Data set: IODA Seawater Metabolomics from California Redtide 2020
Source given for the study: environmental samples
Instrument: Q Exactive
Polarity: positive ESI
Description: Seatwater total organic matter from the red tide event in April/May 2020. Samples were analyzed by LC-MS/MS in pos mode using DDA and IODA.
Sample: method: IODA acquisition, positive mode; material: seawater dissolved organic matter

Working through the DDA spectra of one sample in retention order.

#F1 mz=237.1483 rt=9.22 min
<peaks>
> (93.0703,102) "C7H9+ (loss of C7H12O3)"
> (95.0860,108) "C7H11+ (loss of C7H10O3)"
> (107.0859,173) "C8H11+ (loss of C6H10O3)"
> (109.1014,99) "C8H13+ (loss of C6H8O3)"
> (113.0236,101)
> (115.0392,92)
> (119.0857,97) "C9H11+ (loss of C5H10O3)"
> (121.1013,155)
> (135.1169,98) "C10H15+ (loss of C4H6O3)"
> (137.0960,90)
> (141.0546,150)
> (145.1011,94)
> (149.1325,89) "C11H17+ (loss of C3H4O3)"
> (159.1168,272) "C12H15+ (loss of C2H6O3)"
> (161.1324,95) "C12H17+ (loss of C2H4O3)"
> (163.1116,138) "C11H15O+ (loss of C3H6O2)"
> (177.1273,564) "C12H17O+ (loss of C2H4O2)"
> (205.0867,161)
> (205.1222,999) "C13H17O2+ (loss of CH4O)"
> (219.1380,90) "C14H19O2+ (loss of H2O)"
> (219.1737,86)
> (237.1473,206) "C14H21O3+ (precursor)"
</peaks>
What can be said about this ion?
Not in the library, but it fragments like Methyl jasmonate (CCC=CCC1C(=O)CCC1CC(=O)OC) offset by +12.0000 = +C. Ion C14H21O3+, neutral C14H20O3. The formula is firmer than the structure.

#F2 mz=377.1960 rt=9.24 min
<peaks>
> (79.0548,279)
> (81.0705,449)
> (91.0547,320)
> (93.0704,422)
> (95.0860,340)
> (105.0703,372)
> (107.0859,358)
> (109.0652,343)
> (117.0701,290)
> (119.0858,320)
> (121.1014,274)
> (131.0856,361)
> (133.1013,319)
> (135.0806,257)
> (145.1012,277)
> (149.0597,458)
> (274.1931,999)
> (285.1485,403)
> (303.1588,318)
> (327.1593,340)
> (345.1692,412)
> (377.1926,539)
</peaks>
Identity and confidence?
No annotation.

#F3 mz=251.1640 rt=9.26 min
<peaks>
> (98.9846,251)
> (107.0858,289) "C8H11+ (loss of C7H12O3)"
> (109.1014,194) "C8H13+ (loss of C7H10O3)"
> (121.1013,183)
> (131.0856,219)
> (135.0804,545)
> (135.1167,145) "C10H15+ (loss of C5H8O3)"
> (145.1011,185)
> (149.0960,170) "C10H13O+ (loss of C5H10O2)"
> (149.1324,143) "C11H17+ (loss of C4H6O3)"
> (159.1167,351) "C12H15+ (loss of C3H8O3)"
> (163.1116,250)
> (163.1479,177)
> (173.1324,451) "C13H17+ (loss of C2H6O3)"
> (175.1116,135) "C12H15O+ (loss of C3H8O2)"
> (177.1272,319) "C12H17O+ (loss of C3H6O2)"
> (191.1067,157) "C12H15O2+ (loss of C3H8O)"
> (191.1429,818) "C13H19O+ (loss of C2H4O2)"
> (201.1272,215) "C14H17O+ (loss of CH6O2)"
> (219.1378,853) "C14H19O2+ (loss of CH4O)"
> (233.1534,274) "C15H21O2+ (loss of H2O)"
> (251.1639,999) "C15H23O3+ (precursor)"
</peaks>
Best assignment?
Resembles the [M+H]+ spectrum of Methyl jasmonate (CCC=CCC1C(=O)CCC1CC(=O)OC, m/z 225.1485); the precursor differs by +C2H2. So [M+H]+ of C15H22O3. Reads as C2H2 more (two carbons and a double bond). The link is tentative.

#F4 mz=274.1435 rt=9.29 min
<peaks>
> (91.0547,248) "C7H7+ (loss of C9H13NO3)"
> (93.0704,530) "C7H9+ (loss of C9H11NO3)"
> (95.0496,130) "C6H7O+ (loss of C10H13NO2)"
> (95.0859,120) "C7H11+ (loss of C9H9NO3)"
> (113.0600,137) "C6H9O2+ (loss of C10H11NO)"
> (119.0857,129) "C9H11+ (loss of C7H9NO3)"
> (121.0649,358) "C8H9O+ (loss of C8H11NO2)"
> (121.1013,158)
> (161.1324,378) "C12H17+ (loss of C4H3NO3)"
> (162.0909,219) "C10H12NO+ (loss of C6H8O2)"
> (179.1429,378)
> (189.1281,142) "C13H17O+ (loss of C3H3NO2)"
> (190.0860,486) "C11H12NO2+ (loss of C5H8O)"
> (197.1535,131)
> (207.1379,999) "C13H19O2+ (loss of C3HNO)"
> (218.1172,125) "C13H16NO2+ (loss of C3H4O)"
> (225.1484,276)
> (232.1328,126) "C14H18NO2+ (loss of C2H2O)"
> (239.1642,300)
> (243.1590,406)
> (257.1749,178)
> (274.1446,720) "C16H20NO3+ (precursor)"
</peaks>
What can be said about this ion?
Composition C16H20NO3+; not identified further. Confidence 0.99.

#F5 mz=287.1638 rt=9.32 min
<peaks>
> (81.0704,471) "C6H9+"
> (91.0547,344) "C7H7+ (loss of C11H16O3)"
> (93.0704,450) "C7H9+ (loss of C11H14O3)"
> (95.0860,422) "C7H11+ (loss of C11H12O3)"
> (105.0702,422) "C8H9+ (loss of C10H14O3)"
> (107.0859,425) "C8H11+ (loss of C10H12O3)"
> (109.0651,325) "C7H9O+ (loss of C11H14O2)"
> (109.1015,344)
> (117.0701,342) "C9H9+ (loss of C9H14O3)"
> (119.0857,448) "C9H11+ (loss of C9H12O3)"
> (121.1013,361)
> (129.0700,307) "C10H9+ (loss of C8H14O3)"
> (131.0856,500)
> (133.1012,328)
> (143.0856,332) "C11H11+ (loss of C7H12O3)"
> (145.1011,507)
> (159.1168,414) "C12H15+ (loss of C6H8O3)"
> (171.1167,309) "C13H15+ (loss of C5H8O3)"
> (173.0961,999) "C12H13O+ (loss of C6H10O2)"
> (227.1429,305) "C16H19O+ (loss of C2H4O2)"
> (269.1541,374)
> (287.1644,864) "C18H23O3+ (precursor)"
</peaks>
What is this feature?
Level 3: related to the [M+H]+ ion of 11-Ketotestosterone, CC12CCC(=O)C=C1CCC1C2C(=O)CC2(C)C(O)CCC12, with -CH4 (-16.0313 Da). That gives C18H22O3 ([M+H]+). Treat the relationship as a lead only.

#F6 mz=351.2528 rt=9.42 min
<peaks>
> (79.0548,838) "C6H7+"
> (81.0704,914) "C6H9+"
> (91.0547,703) "C7H7+"
> (93.0704,999) "C7H9+"
> (95.0860,885) "C7H11+"
> (97.0652,576) "C6H9O+"
> (105.0702,785) "C8H9+"
> (107.0859,739) "C8H11+"
> (109.0651,509) "C7H9O+"
> (119.0857,924) "C9H11+"
> (121.1013,751)
> (123.0806,621)
> (131.0856,749)
> (133.1012,978)
> (135.1168,697) "C10H15+"
> (145.1011,691)
> (147.1169,499) "C11H15+"
> (149.0961,458) "C10H13O+"
> (159.1167,612) "C12H15+ (loss of C9H20O4)"
> (161.1324,617) "C12H17+ (loss of C9H18O4)"
> (173.1324,494) "C13H17+ (loss of C8H18O4)"
> (351.2521,981) "C21H35O4+ (precursor)"
</peaks>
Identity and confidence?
Level 3: related to the [M+H]+ ion of Corticosterone, CC12CCC(=O)C=C1CCC1C2C(O)CC2(C)C(C(=O)CO)CCC12, with +H4 (+4.0313 Da). So [M+H]+ of C21H34O4. Probably four more hydrogens; the site is not known. The link is tentative.

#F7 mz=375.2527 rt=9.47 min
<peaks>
> (79.0548,642) "C6H7+"
> (81.0705,935) "C6H9+"
> (91.0547,898) "C7H7+"
> (93.0704,859) "C7H9+"
> (95.0860,601) "C7H11+"
> (105.0702,787) "C8H9+"
> (107.0859,539) "C8H11+"
> (117.0701,964) "C9H9+"
> (119.0857,767) "C9H11+"
> (129.0699,791) "C10H9+"
> (131.0856,999)
> (133.1012,574)
> (141.0699,644) "C11H9+"
> (143.0855,807) "C11H11+"
> (145.1012,664)
> (155.0854,544) "C12H11+"
> (157.1012,699) "C12H13+"
> (159.1167,558) "C12H15+"
> (169.1011,746) "C13H13+"
> (171.1167,647) "C13H15+"
> (181.1010,504) "C14H13+ (loss of C9H22O4)"
> (183.1168,782) "C14H15+ (loss of C9H20O4)"
</peaks>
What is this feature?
Likely formula C23H34O4 ([M+H]+, ion C23H35O4+). Confidence 0.95.

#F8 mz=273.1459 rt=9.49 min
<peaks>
> (81.0705,74) "C6H9+ (loss of C9H13NaO3)"
> (91.0547,75) "C7H7+ (loss of C8H15NaO3)"
> (93.0704,142) "C7H9+ (loss of C8H13NaO3)"
> (95.0860,95) "C7H11+ (loss of C8H11NaO3)"
> (105.0702,148) "C8H9+ (loss of C7H13NaO3)"
> (107.0859,117) "C8H11+ (loss of C7H11NaO3)"
> (119.0857,112) "C9H11+ (loss of C6H11NaO3)"
> (121.1014,224)
> (131.0856,111)
> (133.0649,284) "C9H9O+ (loss of C6H13NaO2)"
> (133.1011,88)
> (143.0856,85) "C11H11+ (loss of C4H11NaO3)"
> (145.1011,115)
> (149.0961,145) "C10H13O+ (loss of C5H9NaO2)"
> (157.1012,115) "C12H13+ (loss of C3H9NaO3)"
> (167.1066,113) "C10H15O2+ (loss of C5H7NaO)"
> (171.1168,104) "C13H15+ (loss of C2H7NaO3)"
> (199.1117,72) "C14H15O+ (loss of CH7NaO2)"
> (213.1280,78) "C15H17O+ (loss of H5NaO2)"
> (213.1636,73)
> (255.1745,95)
> (273.1465,999) "C15H22NaO3+ (precursor)"
</peaks>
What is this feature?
Likely formula C15H22O3 ([M+Na]+, ion C15H22NaO3+). Confidence 0.96.

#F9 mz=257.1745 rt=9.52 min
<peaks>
> (81.0705,164) "C6H9+ (loss of C8H16O4)"
> (83.0861,87) "C6H11+ (loss of C8H14O4)"
> (91.0547,87) "C7H7+ (loss of C7H18O4)"
> (93.0704,90) "C7H9+ (loss of C7H16O4)"
> (95.0860,231) "C7H11+ (loss of C7H14O4)"
> (97.0652,73) "C6H9O+ (loss of C8H16O3)"
> (105.0702,135) "C8H9+ (loss of C6H16O4)"
> (107.0859,83) "C8H11+ (loss of C6H14O4)"
> (119.0857,188) "C9H11+ (loss of C5H14O4)"
> (121.1014,102)
> (123.0807,123)
> (133.1012,164)
> (135.1168,80) "C10H15+ (loss of C4H10O4)"
> (137.1325,92) "C10H17+ (loss of C4H8O4)"
> (147.1168,114) "C11H15+ (loss of C3H10O4)"
> (161.1324,623) "C12H17+ (loss of C2H8O4)"
> (171.1168,170) "C13H15+ (loss of CH10O4)"
> (179.1430,388) "C12H19O+ (loss of C2H6O3)"
> (189.1273,265) "C13H17O+ (loss of CH8O3)"
> (207.1380,276) "C13H19O2+ (loss of CH6O2)"
> (225.1483,188) "C13H21O3+ (loss of CH4O)"
> (243.1590,999) "C13H23O4+ (loss of CH2)"
</peaks>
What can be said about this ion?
Composition C14H25O4+; not identified further. Confidence 1.00.

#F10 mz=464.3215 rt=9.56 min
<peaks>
> (89.0602,650) "C4H9O2+"
> (93.0703,85) "C7H9+"
> (95.0860,95) "C7H11+"
> (97.0653,85) "C6H9O+"
> (99.0445,315) "C5H7O2+"
> (107.0858,84) "C8H11+"
> (109.0651,89) "C7H9O+"
> (109.1015,84) "C8H13+"
> (119.0857,86) "C9H11+"
> (123.0805,80)
> (133.0860,364)
> (133.1009,83)
> (162.0761,90) "C6H12NO4+"
> (171.0653,267) "C8H11O4+"
> (177.1121,124) "C8H17O4+"
> (195.1227,999) "C8H19O5+"
> (217.1588,104) "C15H21O+"
> (235.1691,384) "C15H23O2+"
> (279.1953,393)
> (297.2062,233)
> (341.2333,83)
> (429.2850,224) "C23H41O7+ (loss of H2O + NH3)"
</peaks>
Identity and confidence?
Likely formula C23H42O8 ([M+NH4]+, ion C23H46NO8+). Confidence 0.95.

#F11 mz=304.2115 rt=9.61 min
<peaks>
> (79.0548,20)
> (81.0704,81) "C6H9+"
> (83.0497,37)
> (93.0703,27)
> (95.0859,44) "C7H11+"
> (97.0652,24)
> (107.0858,41) "C8H11+ (loss of C7H19NO5)"
> (111.0443,170) "C6H7O2+ (loss of C9H23NO3)"
> (123.1169,57) "C9H15+ (loss of C6H15NO5)"
> (135.1169,32)
> (145.1011,55)
> (149.1324,70) "C11H17+ (loss of C4H13NO5)"
> (159.1167,76) "C12H15+ (loss of C3H15NO5)"
> (167.1429,289) "C11H19O+ (loss of C4H11NO4)"
> (169.1009,31)
> (177.1273,99) "C12H17O+ (loss of C3H13NO4)"
> (187.1117,54) "C13H15O+ (loss of C2H15NO4)"
> (195.1379,195) "C12H19O2+ (loss of C3H11NO3)"
> (205.1222,170) "C13H17O2+ (loss of C2H13NO3)"
> (223.1327,371) "C13H19O3+ (loss of C2H11NO2)"
> (241.1432,999) "C13H21O4+ (loss of C2H9NO)"
> (255.1588,318) "C14H23O4+ (loss of CH7NO)"
</peaks>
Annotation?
Composition C15H30NO5+; not identified further. Confidence 1.00.

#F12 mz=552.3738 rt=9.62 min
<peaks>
> (87.0446,64) "C4H7O2+"
> (89.0602,999) "C4H9O2+"
> (95.0860,65) "C7H11+"
> (99.0445,365) "C5H7O2+"
> (123.0806,55)
> (125.0599,127) "C7H9O2+"
> (133.0860,680)
> (135.1168,64) "C10H15+"
> (171.0652,524) "C8H11O4+"
> (175.1481,54) "C13H19+"
> (177.1123,200) "C8H17O4+"
> (193.1588,64) "C13H21O+"
> (195.1224,59) "C8H19O5+"
> (217.1586,69) "C15H21O+"
> (235.1691,279) "C15H23O2+"
> (239.1485,55) "C10H23O6+"
> (279.1953,575) "C17H27O3+"
> (283.1750,642) "C12H27O7+"
> (297.2058,363) "C17H29O4+"
> (323.2216,59)
> (341.2324,62)
> (517.3376,280) "C27H49O9+ (loss of H2O + NH3)"
</peaks>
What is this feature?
Likely formula C27H50O10 ([M+NH4]+, ion C27H54NO10+). Confidence 0.93.
